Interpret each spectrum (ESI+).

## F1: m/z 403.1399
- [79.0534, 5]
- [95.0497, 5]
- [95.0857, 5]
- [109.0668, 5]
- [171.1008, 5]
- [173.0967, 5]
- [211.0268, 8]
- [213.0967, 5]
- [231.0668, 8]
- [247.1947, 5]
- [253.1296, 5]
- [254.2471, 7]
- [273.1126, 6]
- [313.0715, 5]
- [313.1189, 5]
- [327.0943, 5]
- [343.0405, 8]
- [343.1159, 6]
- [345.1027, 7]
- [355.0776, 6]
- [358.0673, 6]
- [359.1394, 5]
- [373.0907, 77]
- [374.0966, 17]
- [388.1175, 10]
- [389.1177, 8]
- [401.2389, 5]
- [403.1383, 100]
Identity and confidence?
C21H23O8+; most likely C21H22O8 as [M+H]+. No structure assigned. Class: Flavonoids. It comes off at 283 s.
Peaks: 79.0534 = C6H7+ | 95.0497 = C6H7O+ | 95.0857 = C7H11+ | 171.1008 = C9H15O3+ | 173.0967 = C12H13O+ | 273.1126 = C16H17O4+ (C5H6O4 lost) | 313.0715 = C17H13O6+ (C4H10O2 lost) | 343.1159 = C19H19O6+ (C2H4O2 lost) | 373.0907 = C19H17O8+ (C2H6 lost) | 403.1383 = precursor
Ranked candidates for C21H22O8 [M+H]+: Nobiletin, COc1ccc(-c2cc(=O)c3c(OC)c(OC)c(OC)c(OC)c3o2)cc1OC 0.10 | COc1ccc(OC)c(-c2cc(=O)c3c(OC)c(OC)c(OC)c(OC)c3o2)c1 0.05 | Hexamethylquercetagetin, COc1ccc(-c2oc3cc(OC)c(OC)c(OC)c3c(=O)c2OC)cc1OC 0.04 | not listed 0.81

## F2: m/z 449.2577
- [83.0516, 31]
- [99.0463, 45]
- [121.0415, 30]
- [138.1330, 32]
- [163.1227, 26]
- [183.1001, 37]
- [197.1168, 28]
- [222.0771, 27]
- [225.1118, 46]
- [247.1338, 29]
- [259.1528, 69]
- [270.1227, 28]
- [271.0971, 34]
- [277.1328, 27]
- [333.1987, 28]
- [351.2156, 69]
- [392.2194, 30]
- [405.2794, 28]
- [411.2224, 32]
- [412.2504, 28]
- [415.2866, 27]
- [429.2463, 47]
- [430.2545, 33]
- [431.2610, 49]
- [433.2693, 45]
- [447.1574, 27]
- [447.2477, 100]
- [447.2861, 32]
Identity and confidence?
No annotation. It comes off at 270 s.

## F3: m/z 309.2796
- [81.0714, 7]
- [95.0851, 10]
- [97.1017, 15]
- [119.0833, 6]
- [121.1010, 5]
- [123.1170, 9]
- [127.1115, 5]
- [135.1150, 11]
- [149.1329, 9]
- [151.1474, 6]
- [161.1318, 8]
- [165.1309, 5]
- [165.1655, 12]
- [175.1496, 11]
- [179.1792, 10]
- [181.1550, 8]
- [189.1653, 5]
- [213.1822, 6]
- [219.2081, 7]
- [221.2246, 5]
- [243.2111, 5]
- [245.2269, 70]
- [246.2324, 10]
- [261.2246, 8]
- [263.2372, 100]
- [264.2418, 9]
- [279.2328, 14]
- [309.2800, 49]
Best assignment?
C20H37O2+; most likely C20H36O2 as [M+H]+. No structure assigned. Class: Fatty Acyls. It comes off at 443 s.
Peaks: 95.0851 = C7H11+ | 97.1017 = C7H13+ | 121.1010 = C9H13+ (C11H24O2 lost) | 123.1170 = C9H15+ (C11H22O2 lost) | 127.1115 = C8H15O+ (C12H22O lost) | 149.1329 = C11H17+ (C9H20O2 lost) | 151.1474 = C11H19+ (C9H18O2 lost) | 161.1318 = C12H17+ (C8H20O2 lost) | 179.1792 = C13H23+ (C7H14O2 lost) | 221.2246 = C16H29+ (C4H8O2 lost) | 243.2111 = C18H27+ (C2H10O2 lost) | 245.2269 = C18H29+ (C2H8O2 lost) | 263.2372 = C18H31O+ (C2H6O lost) | 279.2328 = C18H31O2+ (C2H6 lost) | 309.2800 = precursor

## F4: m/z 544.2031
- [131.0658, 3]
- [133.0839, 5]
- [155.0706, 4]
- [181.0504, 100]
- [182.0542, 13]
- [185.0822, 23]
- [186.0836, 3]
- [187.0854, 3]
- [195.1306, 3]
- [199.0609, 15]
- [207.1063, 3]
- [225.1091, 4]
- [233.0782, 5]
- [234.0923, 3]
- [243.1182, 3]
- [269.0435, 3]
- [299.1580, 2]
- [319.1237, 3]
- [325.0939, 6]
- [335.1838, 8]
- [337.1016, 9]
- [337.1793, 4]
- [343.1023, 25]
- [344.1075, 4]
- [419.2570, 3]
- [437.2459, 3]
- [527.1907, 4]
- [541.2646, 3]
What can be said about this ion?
Composition C24H34NO13+; not identified further. Class: Tannins. It comes off at 195 s.
Peaks: 181.0504 = C9H9O4+ | 199.0609 = C9H11O5+ | 325.0939 = C15H17O8+ | 335.1838 = C19H27O5+ | 343.1023 = C15H19O9+

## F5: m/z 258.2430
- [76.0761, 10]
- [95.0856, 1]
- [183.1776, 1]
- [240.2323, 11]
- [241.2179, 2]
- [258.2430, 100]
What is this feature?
C15H32NO2+; most likely C15H31NO2 as [M+H]+. No structure assigned. Class: Fatty Acyls. It comes off at 334 s.
Peaks: 76.0761 = C3H10NO+ (C12H22O lost) | 95.0856 = C7H11+ (C8H21NO2 lost) | 240.2323 = C15H30NO+ (H2O lost) | 258.2430 = precursor
Ranked candidates for C15H31NO2 [M+H]+: Lauric isopropanolamide, CCCCCCCCCCCC(=O)NCC(C)O 0.14 | N-(3-hydroxypropyl)dodecanamide, CCCCCCCCCCCC(=O)NCCCO 0.03 | not listed 0.83

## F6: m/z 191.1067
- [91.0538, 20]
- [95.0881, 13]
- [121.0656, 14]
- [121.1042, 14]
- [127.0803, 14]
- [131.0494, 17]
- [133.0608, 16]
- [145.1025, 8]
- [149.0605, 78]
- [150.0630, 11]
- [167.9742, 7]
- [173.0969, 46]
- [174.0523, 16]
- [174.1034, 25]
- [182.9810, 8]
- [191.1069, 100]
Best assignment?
Composition C12H15O2+; not identified further. May be an in-source fragment. It comes off at 154 s.
Peaks: 91.0538 = C7H7+ (C5H8O2 lost) | 121.0656 = C8H9O+ (C4H6O lost) | 131.0494 = C9H7O+ (C3H8O lost) | 149.0605 = C9H9O2+ (C3H6 lost) | 173.0969 = C12H13O+ (H2O lost) | 191.1069 = precursor

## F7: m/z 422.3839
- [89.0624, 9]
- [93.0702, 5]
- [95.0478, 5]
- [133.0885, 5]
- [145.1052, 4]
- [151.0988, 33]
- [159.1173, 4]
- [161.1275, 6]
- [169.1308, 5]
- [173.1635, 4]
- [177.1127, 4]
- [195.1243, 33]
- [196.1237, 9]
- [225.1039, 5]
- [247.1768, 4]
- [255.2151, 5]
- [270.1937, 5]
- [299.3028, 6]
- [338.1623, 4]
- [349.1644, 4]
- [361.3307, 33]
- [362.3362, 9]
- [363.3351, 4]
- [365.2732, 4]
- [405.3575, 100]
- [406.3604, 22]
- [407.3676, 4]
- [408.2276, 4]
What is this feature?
C23H52NO5+; most likely C23H48O5 as [M+NH4]+. No structure assigned. Class: Organooxygen compounds. It comes off at 467 s.
Peaks: 93.0702 = C7H9+ | 95.0478 = C6H7O+ | 361.3307 = C21H45O4+ (C2H7NO lost) | 405.3575 = C23H49O5+ (NH3 lost)
Ranked candidates for C23H48O5 [M+NH4]+: 2-[2-[2-(2-pentadecoxyethoxy)ethoxy]ethoxy]ethanol, CCCCCCCCCCCCCCCOCCOCCOCCOCCO 0.46 | CC(C)CCCC(C)CCCC(C)CCOCCOCCOCCOCCO 0.03 | not listed 0.51

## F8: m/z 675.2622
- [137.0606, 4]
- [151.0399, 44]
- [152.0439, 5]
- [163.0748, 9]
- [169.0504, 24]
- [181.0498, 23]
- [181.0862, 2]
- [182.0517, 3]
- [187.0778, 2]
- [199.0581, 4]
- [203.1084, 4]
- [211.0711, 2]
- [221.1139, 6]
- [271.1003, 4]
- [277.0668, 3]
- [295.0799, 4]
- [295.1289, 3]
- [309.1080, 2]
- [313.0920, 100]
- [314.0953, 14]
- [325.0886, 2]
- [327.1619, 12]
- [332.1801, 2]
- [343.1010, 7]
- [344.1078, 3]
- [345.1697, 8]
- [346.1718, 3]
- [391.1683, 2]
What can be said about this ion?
Composition C34H43O14+; not identified further. Class: Lignan glycosides. It comes off at 211 s.
Peaks: 137.0606 = C8H9O2+ | 151.0399 = C8H7O3+ | 163.0748 = C10H11O2+ | 169.0504 = C8H9O4+ | 181.0498 = C9H9O4+ | 313.0920 = C14H17O8+ | 327.1619 = C13H27O9+ | 343.1010 = C15H19O9+ | 345.1697 = C20H25O5+

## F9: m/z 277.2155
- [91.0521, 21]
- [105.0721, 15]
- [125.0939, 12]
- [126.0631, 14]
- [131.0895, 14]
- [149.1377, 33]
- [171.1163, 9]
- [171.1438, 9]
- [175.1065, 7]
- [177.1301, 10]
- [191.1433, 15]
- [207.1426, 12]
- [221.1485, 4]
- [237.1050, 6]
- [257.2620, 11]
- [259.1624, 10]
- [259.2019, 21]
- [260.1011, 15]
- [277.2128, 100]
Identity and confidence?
Unassigned. It comes off at 309 s.

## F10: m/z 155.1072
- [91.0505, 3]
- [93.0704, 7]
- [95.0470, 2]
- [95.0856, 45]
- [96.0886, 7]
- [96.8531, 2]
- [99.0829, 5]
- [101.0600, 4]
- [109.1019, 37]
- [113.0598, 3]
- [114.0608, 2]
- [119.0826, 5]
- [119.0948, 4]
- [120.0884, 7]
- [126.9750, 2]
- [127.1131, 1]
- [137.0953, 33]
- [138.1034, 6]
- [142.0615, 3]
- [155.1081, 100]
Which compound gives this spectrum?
Tentative: Godecke (C9H14O2, [M+H]+), O=C1CC2(CCCCC2)CO1, or a close isomer. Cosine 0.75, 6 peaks. It comes off at 214 s.
Peaks: 93.0704 = C7H9+ (C2H6O2 lost) | 95.0856 = C7H11+ (C2H4O2 lost) | 109.1019 = C8H13+ (CH2O2 lost) | 137.0953 = C9H13O+ (H2O lost) | 155.1081 = precursor

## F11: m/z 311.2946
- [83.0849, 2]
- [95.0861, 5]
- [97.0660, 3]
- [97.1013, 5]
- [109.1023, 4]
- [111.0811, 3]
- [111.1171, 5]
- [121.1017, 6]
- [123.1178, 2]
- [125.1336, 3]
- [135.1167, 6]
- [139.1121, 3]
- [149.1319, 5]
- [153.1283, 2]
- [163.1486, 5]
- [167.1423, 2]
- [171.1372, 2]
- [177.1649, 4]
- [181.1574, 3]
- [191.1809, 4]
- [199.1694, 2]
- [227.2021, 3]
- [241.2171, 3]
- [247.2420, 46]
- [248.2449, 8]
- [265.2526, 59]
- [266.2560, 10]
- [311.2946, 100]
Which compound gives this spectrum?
Composition C20H39O2+; not identified further. Class: Fatty Acyls. May be an in-source fragment. It comes off at 460 s.
Peaks: 95.0861 = C7H11+ | 97.0660 = C6H9O+ | 97.1013 = C7H13+ | 109.1023 = C8H13+ | 111.0811 = C7H11O+ | 111.1171 = C8H15+ | 121.1017 = C9H13+ (C11H26O2 lost) | 135.1167 = C10H15+ (C10H24O2 lost) | 139.1121 = C9H15O+ (C11H24O lost) | 149.1319 = C11H17+ (C9H22O2 lost) | 163.1486 = C12H19+ (C8H20O2 lost) | 167.1423 = C11H19O+ (C9H20O lost) | 181.1574 = C12H21O+ (C8H18O lost) | 241.2171 = C15H29O2+ (C5H10 lost) | 247.2420 = C18H31+ (C2H8O2 lost) | 265.2526 = C18H33O+ (C2H6O lost) | 311.2946 = precursor

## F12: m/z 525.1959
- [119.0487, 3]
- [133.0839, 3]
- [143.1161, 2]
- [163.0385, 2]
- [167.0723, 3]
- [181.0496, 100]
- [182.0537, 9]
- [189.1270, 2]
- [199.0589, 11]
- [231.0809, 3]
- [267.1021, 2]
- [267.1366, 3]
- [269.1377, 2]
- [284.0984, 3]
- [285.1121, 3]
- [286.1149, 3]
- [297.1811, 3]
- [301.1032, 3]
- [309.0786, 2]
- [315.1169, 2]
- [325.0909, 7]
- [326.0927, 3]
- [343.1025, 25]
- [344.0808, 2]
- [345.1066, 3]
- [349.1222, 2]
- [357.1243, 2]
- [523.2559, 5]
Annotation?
Composition C25H33O12+; not identified further. It comes off at 190 s.
Peaks: 181.0496 = C9H9O4+ | 199.0589 = C9H11O5+ | 325.0909 = C15H17O8+ | 343.1025 = C15H19O9+ (C10H14O3 lost)

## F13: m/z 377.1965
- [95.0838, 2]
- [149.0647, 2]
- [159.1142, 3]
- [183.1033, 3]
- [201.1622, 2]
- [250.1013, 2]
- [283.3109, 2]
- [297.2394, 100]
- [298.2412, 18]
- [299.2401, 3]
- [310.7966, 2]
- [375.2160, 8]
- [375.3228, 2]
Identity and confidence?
C16H34NaO6S+; most likely C16H34O6S as [M+Na]+. No structure assigned. Class: Organic sulfuric acids and derivatives. It comes off at 351 s.
Peaks: 297.2394 = C16H34NaO3+ (SO3 lost)
Ranked candidates for C16H34O6S [M+Na]+: 2-(2-dodecoxyethoxy)ethyl hydrogen sulfate, CCCCCCCCCCCCOCCOCCOS(=O)(=O)O 0.46 | not listed 0.54

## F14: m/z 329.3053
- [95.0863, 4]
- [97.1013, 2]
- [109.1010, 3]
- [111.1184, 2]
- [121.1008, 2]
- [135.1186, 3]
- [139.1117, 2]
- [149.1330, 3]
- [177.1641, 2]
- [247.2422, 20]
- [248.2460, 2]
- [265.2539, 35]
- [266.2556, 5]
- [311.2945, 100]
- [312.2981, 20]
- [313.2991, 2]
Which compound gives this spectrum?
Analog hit: Methyl 12-hydroxyoctadecanoate | CCCCCCC(O)CCCCCCCCCCC(=O)OC | [M+H]+ | delta +14.0157 | +CH2. Formula C20H40O3, [M+H]+. Probably one more CH2 (methylated form or homolog); the site is not known. The formula is firmer than the structure. It comes off at 461 s.
Peaks: 95.0863 = C7H11+ | 97.1013 = C7H13+ | 109.1010 = C8H13+ | 121.1008 = C9H13+ | 139.1117 = C9H15O+ (C11H26O2 lost) | 149.1330 = C11H17+ (C9H24O3 lost) | 177.1641 = C13H21+ (C7H20O3 lost) | 247.2422 = C18H31+ (C2H10O3 lost) | 265.2539 = C18H33O+ (C2H8O2 lost) | 311.2945 = C20H39O2+ (H2O lost)

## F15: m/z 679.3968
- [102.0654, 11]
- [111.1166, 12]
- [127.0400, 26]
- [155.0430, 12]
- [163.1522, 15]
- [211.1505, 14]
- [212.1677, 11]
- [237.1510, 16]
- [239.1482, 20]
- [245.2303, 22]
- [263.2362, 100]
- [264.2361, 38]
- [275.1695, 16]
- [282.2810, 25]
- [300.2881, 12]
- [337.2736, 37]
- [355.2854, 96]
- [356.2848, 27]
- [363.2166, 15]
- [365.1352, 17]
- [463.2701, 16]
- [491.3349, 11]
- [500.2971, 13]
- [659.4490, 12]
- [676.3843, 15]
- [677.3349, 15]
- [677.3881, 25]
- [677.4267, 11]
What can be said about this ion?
C38H48FN10O+ fits the precursor and fragments; [M+H]+ of C38H47FN10O. Structure not assigned. It comes off at 336 s.
Peaks: 102.0654 = C3H8N3O+ | 111.1166 = C8H15+ | 127.0400 = C4H4FN4+ | 211.1505 = C13H20FO+ | 237.1510 = C12H18FN4+ | 282.2810 = C18H36NO+ | 337.2736 = C19H34FN4+ | 356.2848 = C15H34N9O+

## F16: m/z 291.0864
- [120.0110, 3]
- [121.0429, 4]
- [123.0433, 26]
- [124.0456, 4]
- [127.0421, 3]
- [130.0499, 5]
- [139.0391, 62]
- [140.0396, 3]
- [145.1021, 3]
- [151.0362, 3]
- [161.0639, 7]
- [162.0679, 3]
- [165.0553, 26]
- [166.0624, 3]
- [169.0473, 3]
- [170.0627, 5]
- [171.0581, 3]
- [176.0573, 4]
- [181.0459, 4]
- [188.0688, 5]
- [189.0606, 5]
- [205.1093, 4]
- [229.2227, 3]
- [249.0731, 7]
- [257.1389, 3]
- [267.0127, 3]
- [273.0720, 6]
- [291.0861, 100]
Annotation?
C15H15O6+; most likely C15H14O6 as [M+H]+. No structure assigned. Class: Flavonoids. It comes off at 115 s.
Peaks: 123.0433 = C7H7O2+ (C8H8O4 lost) | 139.0391 = C7H7O3+ (C8H8O3 lost) | 145.1021 = C11H13+ (C4H2O6 lost) | 165.0553 = C9H9O3+ (C6H6O3 lost) | 291.0861 = precursor
Ranked candidates for C15H14O6 [M+H]+: epicatechin, Oc1cc(O)c2c(c1)OC(c1ccc(O)c(O)c1)C(O)C2 0.34 | 2-(2,3-dihydroxyphenyl)-3,4-dihydro-2H-chromene-3,5,7-triol, Oc1cc(O)c2c(c1)OC(c1cccc(O)c1O)C(O)C2 0.11 | O=C1C=CC(C2Oc3cc(O)cc(O)c3CC2O)CC1=O 0.07 | not listed 0.48

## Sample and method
Sample origin: Homo sapiens
Instrument: maXis
Preparation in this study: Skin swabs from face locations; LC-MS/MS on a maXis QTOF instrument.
Treatment: Colgate facial cleanser
Time: day 1, 0 hours after first use
Material: facial skin swab
Dataset: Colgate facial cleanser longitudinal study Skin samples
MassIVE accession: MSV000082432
